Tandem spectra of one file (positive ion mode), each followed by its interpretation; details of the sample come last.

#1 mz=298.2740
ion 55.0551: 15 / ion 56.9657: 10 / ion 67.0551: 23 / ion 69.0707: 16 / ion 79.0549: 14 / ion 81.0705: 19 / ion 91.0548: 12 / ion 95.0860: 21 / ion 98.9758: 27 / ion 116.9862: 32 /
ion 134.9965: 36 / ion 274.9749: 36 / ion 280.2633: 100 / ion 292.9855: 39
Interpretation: Ion formula C18H36NO2+; adduct and structure open. Estimated probability 0.99. Energy setting: 27.5.
Peak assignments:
  m/z 55.0551 C4H7+
  m/z 67.0551 C5H7+
  m/z 69.0707 C5H9+
  m/z 79.0549 C6H7+
  m/z 81.0705 C6H9+
  m/z 91.0548 C7H7+
  m/z 95.0860 C7H11+
  m/z 280.2633 C18H34NO+ (loss of H2O)

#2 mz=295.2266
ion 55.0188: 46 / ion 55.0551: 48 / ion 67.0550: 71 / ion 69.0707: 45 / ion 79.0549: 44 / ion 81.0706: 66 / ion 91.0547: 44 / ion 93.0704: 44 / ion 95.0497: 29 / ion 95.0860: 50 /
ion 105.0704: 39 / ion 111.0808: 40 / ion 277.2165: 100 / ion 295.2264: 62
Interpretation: Ion formula C18H31O3+; adduct and structure open. Estimated probability 1.00. Energy setting: 27.5.
Peak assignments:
  m/z 55.0188 C3H3O+
  m/z 55.0551 C4H7+
  m/z 67.0550 C5H7+
  m/z 69.0707 C5H9+
  m/z 79.0549 C6H7+
  m/z 81.0706 C6H9+
  m/z 91.0547 C7H7+
  m/z 93.0704 C7H9+
  m/z 95.0497 C6H7O+
  m/z 95.0860 C7H11+
  m/z 105.0704 C8H9+
  m/z 111.0808 C7H11O+
  m/z 277.2165 C18H29O2+ (loss of H2O)
  m/z 295.2264 precursor

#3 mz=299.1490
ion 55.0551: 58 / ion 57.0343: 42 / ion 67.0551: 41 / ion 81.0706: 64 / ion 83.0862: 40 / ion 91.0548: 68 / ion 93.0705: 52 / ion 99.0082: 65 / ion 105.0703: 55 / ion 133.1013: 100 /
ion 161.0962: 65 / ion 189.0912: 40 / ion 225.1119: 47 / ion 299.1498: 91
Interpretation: Ion C15H23O6+, likely [M+H]+ of C15H22O6; structure open. Estimated probability 0.80. Energy setting: 27.5.
Peak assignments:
  m/z 55.0551 C4H7+
  m/z 57.0343 C3H5O+
  m/z 67.0551 C5H7+
  m/z 81.0706 C6H9+
  m/z 83.0862 C6H11+
  m/z 91.0548 C7H7+
  m/z 93.0705 C7H9+
  m/z 99.0082 C4H3O3+
  m/z 105.0703 C8H9+
  m/z 133.1013 C10H13+
  m/z 161.0962 C11H13O+
  m/z 189.0912 C12H13O2+
  m/z 225.1119 C12H17O4+ (loss of C3H6O2)
  m/z 299.1498 precursor

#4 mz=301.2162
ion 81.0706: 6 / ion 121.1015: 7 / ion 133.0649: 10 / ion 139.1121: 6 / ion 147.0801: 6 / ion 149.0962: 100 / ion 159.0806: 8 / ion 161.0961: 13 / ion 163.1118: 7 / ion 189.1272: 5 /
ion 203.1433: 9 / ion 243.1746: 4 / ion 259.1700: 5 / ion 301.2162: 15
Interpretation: Ion C20H29O2+, likely [M+H]+ of C20H28O2; structure open. Estimated probability 0.91. Energy setting: 27.5.
Peak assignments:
  m/z 81.0706 C6H9+
  m/z 121.1015 C9H13+
  m/z 133.0649 C9H9O+
  m/z 139.1121 C9H15O+
  m/z 147.0801 C10H11O+
  m/z 149.0962 C10H13O+
  m/z 159.0806 C11H11O+
  m/z 161.0961 C11H13O+
  m/z 163.1118 C11H15O+
  m/z 189.1272 C13H17O+
  m/z 203.1433 C14H19O+ (loss of C6H10O)
  m/z 243.1746 C17H23O+ (loss of C3H6O)
  m/z 259.1700 C17H23O2+ (loss of C3H6)
  m/z 301.2162 precursor
Candidates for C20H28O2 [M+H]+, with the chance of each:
  Triptonoterpene, CC(C)c1ccc2c(c1O)CCC1C(C)(C)C(=O)CCC21C 6%
  CC(C)c1ccc2c(c1)CCC1C(C)(CCC(=O)C1(C)C)O2 (in silico) 6%
  something else 88%

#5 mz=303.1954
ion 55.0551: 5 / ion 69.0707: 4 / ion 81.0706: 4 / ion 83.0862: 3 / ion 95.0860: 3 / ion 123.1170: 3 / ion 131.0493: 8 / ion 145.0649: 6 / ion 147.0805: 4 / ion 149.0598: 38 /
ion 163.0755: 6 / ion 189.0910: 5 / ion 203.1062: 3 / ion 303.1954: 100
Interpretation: Ion formula C19H27O3+; adduct and structure open. Estimated probability 1.00. Energy setting: 27.5.
Peak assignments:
  m/z 55.0551 C4H7+
  m/z 69.0707 C5H9+
  m/z 81.0706 C6H9+
  m/z 83.0862 C6H11+
  m/z 95.0860 C7H11+
  m/z 123.1170 C9H15+
  m/z 131.0493 C9H7O+
  m/z 145.0649 C10H9O+
  m/z 147.0805 C10H11O+
  m/z 149.0598 C9H9O2+
  m/z 163.0755 C10H11O2+
  m/z 189.0910 C12H13O2+
  m/z 203.1062 C13H15O2+
  m/z 303.1954 precursor

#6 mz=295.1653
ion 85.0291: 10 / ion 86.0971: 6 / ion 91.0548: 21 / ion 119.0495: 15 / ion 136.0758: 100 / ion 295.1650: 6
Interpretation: [M+H]+ of C15H22N2O4: H-Tyr-Leu-OH, CC(C)CC(NC(=O)C(N)Cc1ccc(O)cc1)C(=O)O, or an isomer much like it. Likely class: Carboxylic acids and derivatives. Estimated probability 0.93. Energy setting: 27.5.
Peak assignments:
  m/z 85.0291 C4H5O2+
  m/z 86.0971 C5H12N+
  m/z 91.0548 C7H7+
  m/z 119.0495 C8H7O+
  m/z 136.0758 C8H10NO+
  m/z 295.1650 precursor
Candidates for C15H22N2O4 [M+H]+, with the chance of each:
  H-Tyr-Leu-OH, CC(C)CC(NC(=O)C(N)Cc1ccc(O)cc1)C(=O)O 40%
  H-Tyr-Ile-OH, CCC(C)C(NC(=O)C(N)Cc1ccc(O)cc1)C(=O)O 9%
  something else 51%

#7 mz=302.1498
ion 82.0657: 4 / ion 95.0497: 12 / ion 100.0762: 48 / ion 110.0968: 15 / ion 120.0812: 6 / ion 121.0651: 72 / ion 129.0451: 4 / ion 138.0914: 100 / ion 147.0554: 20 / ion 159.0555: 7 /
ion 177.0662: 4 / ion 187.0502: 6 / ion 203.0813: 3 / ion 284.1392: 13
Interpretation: Ion C16H20N3O3+, likely [M+H]+ of C16H19N3O3; structure open. Likely class: Diazanaphthalenes. Estimated probability 1.00. Energy setting: 27.5.
Peak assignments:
  m/z 82.0657 C5H8N+
  m/z 95.0497 C6H7O+
  m/z 100.0762 C5H10NO+
  m/z 110.0968 C7H12N+
  m/z 120.0812 C8H10N+
  m/z 121.0651 C8H9O+
  m/z 138.0914 C8H12NO+
  m/z 147.0554 C8H7N2O+
  m/z 159.0555 C9H7N2O+
  m/z 187.0502 C10H7N2O2+
  m/z 284.1392 C16H18N3O2+ (loss of H2O)
Candidates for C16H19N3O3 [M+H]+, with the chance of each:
  Febrifugine, O=C(CC1NCCCC1O)Cn1cnc2ccccc2c1=O 21%
  Isofebrifugine, O=c1c2ccccc2ncn1CC1(O)CC2NCCCC2O1 7%
  something else 72%

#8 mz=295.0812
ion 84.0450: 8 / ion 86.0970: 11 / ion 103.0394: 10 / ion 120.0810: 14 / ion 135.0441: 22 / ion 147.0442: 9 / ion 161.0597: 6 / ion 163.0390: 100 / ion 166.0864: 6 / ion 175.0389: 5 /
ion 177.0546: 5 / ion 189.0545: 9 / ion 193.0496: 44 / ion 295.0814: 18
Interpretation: Precursor ion composition C14H15O7+; no structure assigned. Energy setting: 27.5.
Peak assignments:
  m/z 103.0394 C4H7O3+
  m/z 135.0441 C8H7O2+
  m/z 147.0442 C9H7O2+
  m/z 161.0597 C10H9O2+
  m/z 163.0390 C9H7O3+
  m/z 175.0389 C10H7O3+
  m/z 177.0546 C10H9O3+
  m/z 189.0545 C11H9O3+
  m/z 193.0496 C10H9O4+
  m/z 295.0814 precursor

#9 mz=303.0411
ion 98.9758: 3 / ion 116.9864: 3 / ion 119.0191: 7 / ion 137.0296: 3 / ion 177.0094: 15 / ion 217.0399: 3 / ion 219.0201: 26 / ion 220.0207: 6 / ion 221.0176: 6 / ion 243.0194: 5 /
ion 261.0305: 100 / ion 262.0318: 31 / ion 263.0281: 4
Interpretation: No annotation. Energy setting: 27.5.

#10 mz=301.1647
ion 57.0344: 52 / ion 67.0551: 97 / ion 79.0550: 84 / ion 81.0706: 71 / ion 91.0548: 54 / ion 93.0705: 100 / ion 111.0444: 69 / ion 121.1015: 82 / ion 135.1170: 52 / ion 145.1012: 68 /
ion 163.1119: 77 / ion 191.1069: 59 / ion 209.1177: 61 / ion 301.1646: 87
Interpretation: Ion formula C15H25O6+; adduct and structure open. Estimated probability 0.98. Energy setting: 27.5.
Peak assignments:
  m/z 57.0344 C3H5O+
  m/z 67.0551 C5H7+
  m/z 79.0550 C6H7+
  m/z 81.0706 C6H9+
  m/z 91.0548 C7H7+
  m/z 93.0705 C7H9+
  m/z 111.0444 C6H7O2+
  m/z 121.1015 C9H13+
  m/z 135.1170 C10H15+
  m/z 145.1012 C11H13+
  m/z 163.1119 C11H15O+
  m/z 191.1069 C12H15O2+
  m/z 209.1177 C12H17O3+ (loss of C3H8O3)
  m/z 301.1646 precursor

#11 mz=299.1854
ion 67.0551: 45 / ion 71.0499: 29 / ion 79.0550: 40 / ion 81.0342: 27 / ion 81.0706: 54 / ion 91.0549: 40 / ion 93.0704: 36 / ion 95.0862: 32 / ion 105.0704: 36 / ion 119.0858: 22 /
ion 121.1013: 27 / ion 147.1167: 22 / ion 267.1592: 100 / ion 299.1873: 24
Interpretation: Ion formula C16H27O5+; adduct and structure open. Estimated probability 0.98. Energy setting: 27.5.
Peak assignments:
  m/z 67.0551 C5H7+
  m/z 71.0499 C4H7O+
  m/z 79.0550 C6H7+
  m/z 81.0342 C5H5O+
  m/z 81.0706 C6H9+
  m/z 91.0549 C7H7+
  m/z 93.0704 C7H9+
  m/z 95.0862 C7H11+
  m/z 105.0704 C8H9+
  m/z 119.0858 C9H11+
  m/z 121.1013 C9H13+
  m/z 147.1167 C11H15+
  m/z 267.1592 C15H23O4+ (loss of CH4O)
  m/z 299.1873 precursor

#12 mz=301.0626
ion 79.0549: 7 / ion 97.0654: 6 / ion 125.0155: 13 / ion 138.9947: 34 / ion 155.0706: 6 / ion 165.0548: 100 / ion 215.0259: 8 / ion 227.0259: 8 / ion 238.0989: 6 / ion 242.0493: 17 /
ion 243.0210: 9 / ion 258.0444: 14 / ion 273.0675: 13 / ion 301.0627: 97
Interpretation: Ion formula C17H14ClO3+; adduct and structure open. Estimated probability 0.99. Energy setting: 27.5.
Peak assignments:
  m/z 79.0549 C6H7+
  m/z 97.0654 C6H9O+
  m/z 125.0155 C7H6Cl+
  m/z 138.9947 C7H4ClO+
  m/z 165.0548 C9H9O3+
  m/z 215.0259 C13H8ClO+ (loss of C4H6O2)
  m/z 227.0259 C14H8ClO+ (loss of C3H6O2)
  m/z 242.0493 C15H11ClO+•
  m/z 243.0210 C14H8ClO2+ (loss of C3H6O)
  m/z 258.0444 C15H11ClO2+•
  m/z 273.0675 C16H14ClO2+ (loss of CO)
  m/z 301.0627 precursor

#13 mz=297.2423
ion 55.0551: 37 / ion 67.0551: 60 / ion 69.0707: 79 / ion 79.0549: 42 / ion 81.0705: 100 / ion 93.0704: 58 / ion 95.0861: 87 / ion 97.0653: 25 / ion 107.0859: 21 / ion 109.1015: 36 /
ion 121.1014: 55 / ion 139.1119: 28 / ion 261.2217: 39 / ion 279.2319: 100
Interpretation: Ion formula C18H33O3+; adduct and structure open. Likely class: Fatty Acyls. Estimated probability 1.00. Energy setting: 27.5.
Peak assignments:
  m/z 55.0551 C4H7+
  m/z 67.0551 C5H7+
  m/z 69.0707 C5H9+
  m/z 79.0549 C6H7+
  m/z 81.0705 C6H9+
  m/z 93.0704 C7H9+
  m/z 95.0861 C7H11+
  m/z 97.0653 C6H9O+
  m/z 107.0859 C8H11+
  m/z 109.1015 C8H13+
  m/z 121.1014 C9H13+
  m/z 139.1119 C9H15O+
  m/z 261.2217 C18H29O+ (loss of 2 H2O)
  m/z 279.2319 C18H31O2+ (loss of H2O)

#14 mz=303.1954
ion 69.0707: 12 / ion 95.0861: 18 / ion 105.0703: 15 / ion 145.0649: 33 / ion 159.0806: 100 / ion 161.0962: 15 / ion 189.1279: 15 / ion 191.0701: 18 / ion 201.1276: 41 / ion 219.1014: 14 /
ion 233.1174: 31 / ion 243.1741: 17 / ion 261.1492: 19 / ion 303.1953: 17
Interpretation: Ion formula C19H27O3+; adduct and structure open. Estimated probability 0.99. Energy setting: 27.5.
Peak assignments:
  m/z 69.0707 C5H9+
  m/z 95.0861 C7H11+
  m/z 105.0703 C8H9+
  m/z 145.0649 C10H9O+
  m/z 159.0806 C11H11O+
  m/z 161.0962 C11H13O+
  m/z 189.1279 C13H17O+
  m/z 191.0701 C11H11O3+
  m/z 201.1276 C14H17O+
  m/z 219.1014 C13H15O3+ (loss of C6H12)
  m/z 233.1174 C14H17O3+ (loss of C5H10)
  m/z 243.1741 C17H23O+ (loss of C2H4O2)
  m/z 261.1492 C16H21O3+ (loss of C3H6)
  m/z 303.1953 precursor

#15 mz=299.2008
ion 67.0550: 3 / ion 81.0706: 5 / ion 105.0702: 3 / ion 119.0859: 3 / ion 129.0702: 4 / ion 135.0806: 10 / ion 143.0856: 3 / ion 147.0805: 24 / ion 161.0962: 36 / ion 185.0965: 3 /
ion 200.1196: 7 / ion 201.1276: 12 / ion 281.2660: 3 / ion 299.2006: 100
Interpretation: Ion formula C20H27O2+; adduct and structure open. Estimated probability 1.00. Energy setting: 27.5.
Peak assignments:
  m/z 67.0550 C5H7+
  m/z 81.0706 C6H9+
  m/z 105.0702 C8H9+
  m/z 119.0859 C9H11+
  m/z 129.0702 C10H9+
  m/z 135.0806 C9H11O+
  m/z 143.0856 C11H11+
  m/z 147.0805 C10H11O+
  m/z 161.0962 C11H13O+
  m/z 185.0965 C13H13O+
  m/z 200.1196 C14H16O+•
  m/z 201.1276 C14H17O+ (loss of C6H10O)
  m/z 299.2006 precursor

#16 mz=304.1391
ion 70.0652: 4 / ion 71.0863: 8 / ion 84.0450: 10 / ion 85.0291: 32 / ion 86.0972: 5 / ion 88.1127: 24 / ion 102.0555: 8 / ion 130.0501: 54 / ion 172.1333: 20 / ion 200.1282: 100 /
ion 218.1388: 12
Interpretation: Ion formula C13H22NO7+; adduct and structure open. Likely class: Carboxylic acids and derivatives. Estimated probability 0.93. Energy setting: 27.5.
Peak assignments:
  m/z 71.0863 C5H11+
  m/z 84.0450 C4H6NO+
  m/z 85.0291 C4H5O2+
  m/z 86.0972 C5H12N+
  m/z 88.1127 C5H14N+
  m/z 102.0555 C4H8NO2+
  m/z 130.0501 C5H8NO3+
  m/z 172.1333 C9H18NO2+
  m/z 200.1282 C10H18NO3+
  m/z 218.1388 C10H20NO4+ (loss of C3H2O3)

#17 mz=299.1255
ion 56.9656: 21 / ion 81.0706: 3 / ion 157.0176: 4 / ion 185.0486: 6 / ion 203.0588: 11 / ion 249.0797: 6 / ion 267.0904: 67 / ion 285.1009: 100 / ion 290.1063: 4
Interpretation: No confident match or formula. Energy setting: 27.5.

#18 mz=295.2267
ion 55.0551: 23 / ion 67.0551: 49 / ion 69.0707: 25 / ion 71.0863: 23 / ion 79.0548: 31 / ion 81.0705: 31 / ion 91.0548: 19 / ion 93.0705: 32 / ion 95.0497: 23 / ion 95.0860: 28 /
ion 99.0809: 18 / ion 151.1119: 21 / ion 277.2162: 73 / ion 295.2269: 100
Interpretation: Ion formula C18H31O3+; adduct and structure open. Estimated probability 1.00. Energy setting: 27.5.
Peak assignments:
  m/z 55.0551 C4H7+
  m/z 67.0551 C5H7+
  m/z 69.0707 C5H9+
  m/z 71.0863 C5H11+
  m/z 79.0548 C6H7+
  m/z 81.0705 C6H9+
  m/z 91.0548 C7H7+
  m/z 93.0705 C7H9+
  m/z 95.0497 C6H7O+
  m/z 95.0860 C7H11+
  m/z 99.0809 C6H11O+
  m/z 151.1119 C10H15O+
  m/z 277.2162 C18H29O2+ (loss of H2O)
  m/z 295.2269 precursor

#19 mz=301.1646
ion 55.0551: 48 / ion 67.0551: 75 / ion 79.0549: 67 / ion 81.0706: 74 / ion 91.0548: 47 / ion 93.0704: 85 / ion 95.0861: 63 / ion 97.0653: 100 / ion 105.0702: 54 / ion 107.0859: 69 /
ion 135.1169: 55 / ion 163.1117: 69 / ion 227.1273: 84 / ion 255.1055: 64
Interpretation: Ion formula C15H25O6+; adduct and structure open. Estimated probability 0.96. Energy setting: 27.5.
Peak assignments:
  m/z 55.0551 C4H7+
  m/z 67.0551 C5H7+
  m/z 79.0549 C6H7+
  m/z 81.0706 C6H9+
  m/z 91.0548 C7H7+
  m/z 93.0704 C7H9+
  m/z 95.0861 C7H11+
  m/z 97.0653 C6H9O+
  m/z 105.0702 C8H9+
  m/z 107.0859 C8H11+
  m/z 135.1169 C10H15+
  m/z 163.1117 C11H15O+

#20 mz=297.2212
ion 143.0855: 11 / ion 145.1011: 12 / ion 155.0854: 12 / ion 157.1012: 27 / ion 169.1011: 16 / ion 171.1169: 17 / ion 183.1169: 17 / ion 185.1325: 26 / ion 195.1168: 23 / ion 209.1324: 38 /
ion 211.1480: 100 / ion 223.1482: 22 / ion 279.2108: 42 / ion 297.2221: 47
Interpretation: Ion formula C21H29O+; adduct and structure open. Estimated probability 0.99. Energy setting: 27.5.
Peak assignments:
  m/z 143.0855 C11H11+
  m/z 145.1011 C11H13+
  m/z 155.0854 C12H11+
  m/z 157.1012 C12H13+
  m/z 169.1011 C13H13+
  m/z 171.1169 C13H15+
  m/z 183.1169 C14H15+
  m/z 185.1325 C14H17+
  m/z 195.1168 C15H15+
  m/z 209.1324 C16H17+ (loss of C5H12O)
  m/z 211.1480 C16H19+ (loss of C5H10O)
  m/z 223.1482 C17H19+ (loss of C4H10O)
  m/z 279.2108 C21H27+ (loss of H2O)
  m/z 297.2221 precursor

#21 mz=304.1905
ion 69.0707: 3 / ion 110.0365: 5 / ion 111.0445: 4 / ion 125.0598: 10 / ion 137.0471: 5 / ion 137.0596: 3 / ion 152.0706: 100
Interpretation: Ion formula C18H26NO3+; adduct and structure open. Estimated probability 0.99. Energy setting: 27.5.
Peak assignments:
  m/z 111.0445 C6H7O2+
  m/z 125.0598 C7H9O2+
  m/z 152.0706 C8H10NO2+

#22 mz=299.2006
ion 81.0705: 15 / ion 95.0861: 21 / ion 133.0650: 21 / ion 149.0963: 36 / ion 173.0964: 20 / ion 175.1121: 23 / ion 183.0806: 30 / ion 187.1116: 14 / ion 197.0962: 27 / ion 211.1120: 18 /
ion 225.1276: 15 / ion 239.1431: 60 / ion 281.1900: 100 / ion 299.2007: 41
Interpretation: Ion formula C20H27O2+; adduct and structure open. Estimated probability 1.00. Energy setting: 27.5.
Peak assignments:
  m/z 81.0705 C6H9+
  m/z 95.0861 C7H11+
  m/z 133.0650 C9H9O+
  m/z 149.0963 C10H13O+
  m/z 173.0964 C12H13O+
  m/z 175.1121 C12H15O+
  m/z 183.0806 C13H11O+
  m/z 187.1116 C13H15O+
  m/z 197.0962 C14H13O+
  m/z 211.1120 C15H15O+ (loss of C5H12O)
  m/z 225.1276 C16H17O+ (loss of C4H10O)
  m/z 239.1431 C17H19O+ (loss of C3H8O)
  m/z 281.1900 C20H25O+ (loss of H2O)
  m/z 299.2007 precursor

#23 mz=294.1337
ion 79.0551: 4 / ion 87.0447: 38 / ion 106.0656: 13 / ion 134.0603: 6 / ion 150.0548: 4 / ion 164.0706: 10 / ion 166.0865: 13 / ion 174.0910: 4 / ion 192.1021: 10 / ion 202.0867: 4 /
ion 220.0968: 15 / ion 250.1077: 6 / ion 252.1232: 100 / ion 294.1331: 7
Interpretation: Ion formula C15H20NO5+; adduct and structure open. Estimated probability 1.00. Energy setting: 27.5.
Peak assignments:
  m/z 87.0447 C4H7O2+
  m/z 106.0656 C7H8N+
  m/z 134.0603 C8H8NO+
  m/z 164.0706 C9H10NO2+
  m/z 166.0865 C9H12NO2+
  m/z 174.0910 C11H12NO+
  m/z 192.1021 C11H14NO2+
  m/z 220.0968 C12H14NO3+ (loss of C3H6O2)
  m/z 250.1077 C13H16NO4+ (loss of C2H4O)
  m/z 252.1232 C13H18NO4+ (loss of C2H2O)
  m/z 294.1331 precursor

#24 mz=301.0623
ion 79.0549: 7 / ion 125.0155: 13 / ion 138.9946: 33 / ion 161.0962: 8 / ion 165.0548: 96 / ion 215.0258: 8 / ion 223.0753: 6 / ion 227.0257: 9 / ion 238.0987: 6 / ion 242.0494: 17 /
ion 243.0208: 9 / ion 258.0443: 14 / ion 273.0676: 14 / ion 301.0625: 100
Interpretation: Ion formula C17H14ClO3+; adduct and structure open. Estimated probability 0.99. Energy setting: 27.5.
Peak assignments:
  m/z 79.0549 C6H7+
  m/z 125.0155 C7H6Cl+
  m/z 138.9946 C7H4ClO+
  m/z 165.0548 C9H9O3+
  m/z 215.0258 C13H8ClO+ (loss of C4H6O2)
  m/z 223.0753 C15H11O2+ (loss of C2H3ClO)
  m/z 227.0257 C14H8ClO+ (loss of C3H6O2)
  m/z 242.0494 C15H11ClO+•
  m/z 243.0208 C14H8ClO2+ (loss of C3H6O)
  m/z 258.0443 C15H11ClO2+•
  m/z 273.0676 C16H14ClO2+ (loss of CO)
  m/z 301.0625 precursor

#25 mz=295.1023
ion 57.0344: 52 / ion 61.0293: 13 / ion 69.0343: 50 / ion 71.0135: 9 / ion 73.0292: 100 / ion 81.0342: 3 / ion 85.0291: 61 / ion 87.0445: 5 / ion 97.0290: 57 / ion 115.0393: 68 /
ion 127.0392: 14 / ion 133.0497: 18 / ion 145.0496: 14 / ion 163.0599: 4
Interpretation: Ion formula C11H19O9+; adduct and structure open. Estimated probability 1.00. Energy setting: 27.5.
Peak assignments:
  m/z 57.0344 C3H5O+
  m/z 61.0293 C2H5O2+
  m/z 69.0343 C4H5O+
  m/z 71.0135 C3H3O2+
  m/z 73.0292 C3H5O2+
  m/z 85.0291 C4H5O2+
  m/z 87.0445 C4H7O2+
  m/z 97.0290 C5H5O2+
  m/z 115.0393 C5H7O3+
  m/z 127.0392 C6H7O3+
  m/z 133.0497 C5H9O4+
  m/z 145.0496 C6H9O4+
Candidates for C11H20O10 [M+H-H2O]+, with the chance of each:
  Vicianose, OC1COC(OCC2OC(O)C(O)C(O)C2O)C(O)C1O 15%
  O=CC(O)C(O)C(O)COC1OC(CO)C(O)C(O)C1O 3%
  something else 82%

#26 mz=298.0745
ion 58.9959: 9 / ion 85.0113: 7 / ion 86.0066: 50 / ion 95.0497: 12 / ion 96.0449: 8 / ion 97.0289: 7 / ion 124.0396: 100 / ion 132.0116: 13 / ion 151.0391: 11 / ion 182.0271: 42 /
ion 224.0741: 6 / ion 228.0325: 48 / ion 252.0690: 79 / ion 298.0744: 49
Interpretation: Ion C13H16NO5S+, likely [M+H]+ of C13H15NO5S; structure open. Likely class: Carboxylic acids and derivatives. Estimated probability 0.92. Energy setting: 27.5.
Peak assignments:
  m/z 58.9959 C2H3S+
  m/z 85.0113 C4H5S+
  m/z 86.0066 C3H4NS+
  m/z 95.0497 C6H7O+
  m/z 96.0449 C5H6NO+
  m/z 97.0289 C5H5O2+
  m/z 124.0396 C6H6NO2+
  m/z 132.0116 C4H6NO2S+
  m/z 151.0391 C8H7O3+
  m/z 182.0271 C8H8NO2S+
  m/z 224.0741 C11H14NO2S+ (loss of C2H2O3)
  m/z 228.0325 C9H10NO4S+ (loss of C4H6O)
  m/z 252.0690 C12H14NO3S+ (loss of CH2O2)
  m/z 298.0744 precursor
Candidates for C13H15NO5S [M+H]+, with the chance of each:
  C=CC1C(O)OC=C2C(=O)N3C(CC21)SCC3C(=O)O (in silico) 15%
  something else 85%

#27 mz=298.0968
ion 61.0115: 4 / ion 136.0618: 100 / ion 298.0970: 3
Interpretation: C11H15N5O3S, seen as [M+H]+. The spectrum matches 5'-methylthioadenosine, CSCC1OC(n2cnc3c(N)ncnc32)C(O)C1O (MSI level 2). (5-deoxyribonucleosides). Energy setting: 27.5.
Peak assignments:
  m/z 61.0115 C2H5S+
  m/z 136.0618 C5H6N5+ protonated adenine
  m/z 298.0970 precursor

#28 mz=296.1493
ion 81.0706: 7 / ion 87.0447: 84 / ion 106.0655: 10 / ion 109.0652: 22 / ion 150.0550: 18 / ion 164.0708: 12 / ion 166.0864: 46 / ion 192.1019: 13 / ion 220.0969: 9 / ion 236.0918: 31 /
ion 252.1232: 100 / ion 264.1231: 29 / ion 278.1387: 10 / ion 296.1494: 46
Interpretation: Ion C15H22NO5+, likely [M+H]+ of C15H21NO5; structure open. Estimated probability 0.72. Energy setting: 27.5.
Peak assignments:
  m/z 81.0706 C6H9+
  m/z 87.0447 C4H7O2+
  m/z 106.0655 C7H8N+
  m/z 109.0652 C7H9O+
  m/z 150.0550 C8H8NO2+
  m/z 164.0708 C9H10NO2+
  m/z 166.0864 C9H12NO2+
  m/z 192.1019 C11H14NO2+
  m/z 220.0969 C12H14NO3+ (loss of C3H8O2)
  m/z 236.0918 C12H14NO4+ (loss of C3H8O)
  m/z 252.1232 C13H18NO4+ (loss of C2H4O)
  m/z 264.1231 C14H18NO4+ (loss of CH4O)
  m/z 278.1387 C15H20NO4+ (loss of H2O)
  m/z 296.1494 precursor

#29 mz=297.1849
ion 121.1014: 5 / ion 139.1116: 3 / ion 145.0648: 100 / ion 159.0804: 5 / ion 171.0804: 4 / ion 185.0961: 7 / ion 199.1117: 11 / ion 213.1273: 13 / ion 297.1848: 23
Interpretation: Ion formula C20H25O2+; adduct and structure open. Estimated probability 1.00. Energy setting: 27.5.
Peak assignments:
  m/z 121.1014 C9H13+
  m/z 145.0648 C10H9O+
  m/z 159.0804 C11H11O+
  m/z 171.0804 C12H11O+
  m/z 185.0961 C13H13O+
  m/z 199.1117 C14H15O+ (loss of C6H10O)
  m/z 213.1273 C15H17O+ (loss of C5H8O)
  m/z 297.1848 precursor
Candidates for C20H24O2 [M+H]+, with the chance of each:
  Cc1c2c(cc3occc13)C1(C)CC(=O)CC(C)(C)C1CC2 (in silico) 5%
  Cc1c2c(cc3occc13)C1(C)CCC(=O)C(C)(C)C1CC2 (in silico) 5%
  C#CC12C=C(C)C(=O)C=C1C1(C)CCC(=O)C(C)(C)C1CC2 4%
  something else 86%

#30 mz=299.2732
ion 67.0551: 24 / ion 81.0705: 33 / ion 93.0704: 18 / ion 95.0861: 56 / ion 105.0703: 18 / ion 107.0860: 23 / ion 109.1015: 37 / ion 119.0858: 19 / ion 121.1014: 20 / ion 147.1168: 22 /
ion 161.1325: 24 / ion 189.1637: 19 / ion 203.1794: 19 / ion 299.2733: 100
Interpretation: Ion formula C22H35+; adduct and structure open. Estimated probability 0.98. Energy setting: 27.5.
Peak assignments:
  m/z 67.0551 C5H7+
  m/z 81.0705 C6H9+
  m/z 93.0704 C7H9+
  m/z 95.0861 C7H11+
  m/z 105.0703 C8H9+
  m/z 107.0860 C8H11+
  m/z 109.1015 C8H13+
  m/z 119.0858 C9H11+
  m/z 121.1014 C9H13+
  m/z 147.1168 C11H15+
  m/z 161.1325 C12H17+
  m/z 189.1637 C14H21+
  m/z 203.1794 C15H23+ (loss of C7H12)
  m/z 299.2733 precursor

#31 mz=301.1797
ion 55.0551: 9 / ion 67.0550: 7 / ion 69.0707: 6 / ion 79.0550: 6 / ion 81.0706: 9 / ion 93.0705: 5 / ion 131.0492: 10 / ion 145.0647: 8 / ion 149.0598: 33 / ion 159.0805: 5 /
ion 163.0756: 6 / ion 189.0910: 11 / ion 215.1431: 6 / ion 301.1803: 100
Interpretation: Ion formula C19H25O3+; adduct and structure open. Estimated probability 0.98. Energy setting: 27.5.
Peak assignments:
  m/z 55.0551 C4H7+
  m/z 67.0550 C5H7+
  m/z 69.0707 C5H9+
  m/z 79.0550 C6H7+
  m/z 81.0706 C6H9+
  m/z 93.0705 C7H9+
  m/z 131.0492 C9H7O+
  m/z 145.0647 C10H9O+
  m/z 149.0598 C9H9O2+
  m/z 159.0805 C11H11O+
  m/z 163.0756 C10H11O2+
  m/z 189.0910 C12H13O2+
  m/z 215.1431 C15H19O+ (loss of C4H6O2)
  m/z 301.1803 precursor

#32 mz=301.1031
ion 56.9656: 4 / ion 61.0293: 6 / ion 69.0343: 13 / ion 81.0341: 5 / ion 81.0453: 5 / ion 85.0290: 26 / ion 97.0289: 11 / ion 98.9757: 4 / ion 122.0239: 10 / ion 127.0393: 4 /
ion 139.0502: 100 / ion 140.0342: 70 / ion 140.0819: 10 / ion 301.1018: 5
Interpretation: Ion C12H17N2O7+, likely [M+H]+ of C12H16N2O7; structure open. Estimated probability 0.96. Energy setting: 27.5.
Peak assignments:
  m/z 61.0293 C2H5O2+
  m/z 69.0343 C4H5O+
  m/z 81.0341 C5H5O+
  m/z 81.0453 C4H5N2+
  m/z 85.0290 C4H5O2+
  m/z 97.0289 C5H5O2+
  m/z 122.0239 C6H4NO2+
  m/z 127.0393 C6H7O3+
  m/z 139.0502 C6H7N2O2+
  m/z 140.0342 C6H6NO3+
  m/z 301.1018 precursor

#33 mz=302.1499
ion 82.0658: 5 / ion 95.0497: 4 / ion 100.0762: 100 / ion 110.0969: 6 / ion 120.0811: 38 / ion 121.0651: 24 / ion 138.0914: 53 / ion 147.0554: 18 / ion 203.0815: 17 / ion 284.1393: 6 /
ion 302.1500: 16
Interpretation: Ion C16H20N3O3+, likely [M+H]+ of C16H19N3O3; structure open. Likely class: Diazanaphthalenes. Estimated probability 1.00. Energy setting: 27.5.
Peak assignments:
  m/z 82.0658 C5H8N+
  m/z 95.0497 C6H7O+
  m/z 100.0762 C5H10NO+
  m/z 110.0969 C7H12N+
  m/z 120.0811 C8H10N+
  m/z 121.0651 C8H9O+
  m/z 138.0914 C8H12NO+
  m/z 147.0554 C8H7N2O+
  m/z 203.0815 C11H11N2O2+ (loss of C5H9NO)
  m/z 284.1393 C16H18N3O2+ (loss of H2O)
  m/z 302.1500 precursor
Candidates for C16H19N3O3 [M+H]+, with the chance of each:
  Febrifugine, O=C(CC1NCCCC1O)Cn1cnc2ccccc2c1=O 21%
  Isofebrifugine, O=c1c2ccccc2ncn1CC1(O)CC2NCCCC2O1 7%
  something else 72%

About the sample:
Study organism: Hydrangea macrophylla
Instrument: Q Exactive
Dataset: Reference metabolome of Hydrangea macrophylla, several tissues, redundant spectra removed
